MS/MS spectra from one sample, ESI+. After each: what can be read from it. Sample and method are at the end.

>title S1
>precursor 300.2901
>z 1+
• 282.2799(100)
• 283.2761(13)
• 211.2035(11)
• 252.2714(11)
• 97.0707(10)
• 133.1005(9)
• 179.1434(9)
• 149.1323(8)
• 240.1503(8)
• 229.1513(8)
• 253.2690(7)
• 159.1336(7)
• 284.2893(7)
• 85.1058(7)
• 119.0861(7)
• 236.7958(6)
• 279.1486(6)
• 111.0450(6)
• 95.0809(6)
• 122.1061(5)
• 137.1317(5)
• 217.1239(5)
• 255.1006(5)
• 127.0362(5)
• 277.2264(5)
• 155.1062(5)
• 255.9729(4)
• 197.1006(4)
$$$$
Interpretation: The ion is C18H38NO2+. (p = 1.00). RT = 4.4 min.
Assigned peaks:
  282.2799: C18H36NO+ (H2O lost)
  155.1062: C9H15O2+
  149.1323: C11H17+
  137.1317: C10H17+
  133.1005: C10H13+
  119.0861: C9H11+

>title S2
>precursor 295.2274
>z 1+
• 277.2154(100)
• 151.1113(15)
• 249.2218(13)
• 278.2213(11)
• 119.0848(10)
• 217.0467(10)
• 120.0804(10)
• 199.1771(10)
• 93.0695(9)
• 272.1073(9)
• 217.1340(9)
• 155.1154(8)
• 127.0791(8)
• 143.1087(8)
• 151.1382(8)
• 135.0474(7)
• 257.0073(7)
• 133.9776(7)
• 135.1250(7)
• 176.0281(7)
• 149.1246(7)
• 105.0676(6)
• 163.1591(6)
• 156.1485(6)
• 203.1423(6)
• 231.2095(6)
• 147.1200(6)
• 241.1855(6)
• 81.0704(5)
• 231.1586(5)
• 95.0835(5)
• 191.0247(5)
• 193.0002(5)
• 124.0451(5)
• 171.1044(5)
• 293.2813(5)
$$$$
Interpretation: The ion is C18H31O3+. (p = 1.00). RT = 5.0 min.
Assigned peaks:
  277.2154: C18H29O2+ (H2O lost)
  249.2218: C17H29O+ (CH2O2 lost)
  231.2095: C17H27+ (CH2O2 + H2O lost)
  151.1113: C10H15O+
  119.0848: C9H11+
  93.0695: C7H9+
  81.0704: C6H9+

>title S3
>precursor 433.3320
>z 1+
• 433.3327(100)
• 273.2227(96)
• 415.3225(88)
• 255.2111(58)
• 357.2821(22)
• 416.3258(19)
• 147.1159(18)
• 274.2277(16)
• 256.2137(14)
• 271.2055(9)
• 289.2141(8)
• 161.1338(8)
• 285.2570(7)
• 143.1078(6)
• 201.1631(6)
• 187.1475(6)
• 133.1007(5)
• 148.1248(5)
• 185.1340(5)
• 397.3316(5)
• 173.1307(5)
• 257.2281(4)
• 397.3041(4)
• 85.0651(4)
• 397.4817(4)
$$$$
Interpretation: The ion is C27H45O4+. (p = 1.00). RT = 5.3 min.
Assigned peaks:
  433.3327: precursor
  415.3225: C27H43O3+ (H2O lost)
  289.2141: C19H29O2+
  285.2570: C21H33+
  273.2227: C19H29O+
  271.2055: C19H27O+
  255.2111: C19H27+
  201.1631: C15H21+
  187.1475: C14H19+
  147.1159: C11H15+
  133.1007: C10H13+
  85.0651: C5H9O+

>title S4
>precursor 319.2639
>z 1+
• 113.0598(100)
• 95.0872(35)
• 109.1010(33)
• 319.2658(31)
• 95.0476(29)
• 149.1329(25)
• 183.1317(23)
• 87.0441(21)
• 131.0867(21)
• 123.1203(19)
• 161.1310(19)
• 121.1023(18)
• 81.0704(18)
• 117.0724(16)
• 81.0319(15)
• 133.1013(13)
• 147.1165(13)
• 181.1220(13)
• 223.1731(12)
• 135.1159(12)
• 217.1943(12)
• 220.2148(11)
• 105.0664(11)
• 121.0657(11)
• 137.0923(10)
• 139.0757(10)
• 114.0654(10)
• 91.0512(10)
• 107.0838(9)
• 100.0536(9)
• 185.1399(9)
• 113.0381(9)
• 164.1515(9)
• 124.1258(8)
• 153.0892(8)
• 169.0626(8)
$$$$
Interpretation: The ion is C21H35O2+. (p = 1.00). RT = 5.6 min.
Assigned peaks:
  319.2658: precursor
  217.1943: C16H25+
  181.1220: C11H17O2+
  149.1329: C11H17+
  147.1165: C11H15+
  139.0757: C8H11O2+
  135.1159: C10H15+
  133.1013: C10H13+
  121.0657: C8H9O+
  113.0598: C6H9O2+
  113.0381: C9H5+
  109.1010: C8H13+
  87.0441: C4H7O2+
  81.0704: C6H9+

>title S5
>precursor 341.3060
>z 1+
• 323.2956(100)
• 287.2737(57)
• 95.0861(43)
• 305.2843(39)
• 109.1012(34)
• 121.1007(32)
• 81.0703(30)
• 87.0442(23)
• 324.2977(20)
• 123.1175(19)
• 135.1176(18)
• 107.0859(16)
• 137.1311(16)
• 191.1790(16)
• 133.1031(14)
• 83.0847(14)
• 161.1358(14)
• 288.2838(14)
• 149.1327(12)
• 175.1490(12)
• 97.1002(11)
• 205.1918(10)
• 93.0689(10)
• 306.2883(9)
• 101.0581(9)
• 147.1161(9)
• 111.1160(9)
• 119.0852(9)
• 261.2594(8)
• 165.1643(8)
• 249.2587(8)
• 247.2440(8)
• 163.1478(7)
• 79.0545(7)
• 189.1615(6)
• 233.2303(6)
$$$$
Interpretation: C21H41O3+; most likely C21H40O3 as [M+H]+. No structure assigned. (p = 0.97). RT = 5.7 min.
Assigned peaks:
  323.2956: C21H39O2+ (H2O lost)
  305.2843: C21H37O+ (2 H2O lost)
  287.2737: C21H35+ (3 H2O lost)
  249.2587: C18H33+ (C3H8O3 lost)
  175.1490: C13H19+
  165.1643: C12H21+
  163.1478: C12H19+
  149.1327: C11H17+
  147.1161: C11H15+
  135.1176: C10H15+
  123.1175: C9H15+
  121.1007: C9H13+
  119.0852: C9H11+
  111.1160: C8H15+
  109.1012: C8H13+
  107.0859: C8H11+
  97.1002: C7H13+
  95.0861: C7H11+
  93.0689: C7H9+
  87.0442: C4H7O2+
  83.0847: C6H11+
  81.0703: C6H9+
  79.0545: C6H7+
Candidates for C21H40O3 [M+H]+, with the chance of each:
  henicosa-12,15-diene-1,2,4-triol, CCCCCC=CCC=CCCCCCCCC(O)CC(O)CO (0.27)
  henicosa-12,15-diene-1,2,3-triol, CCCCCC=CCC=CCCCCCCCCC(O)C(O)CO (0.05)
  none of these (0.68)
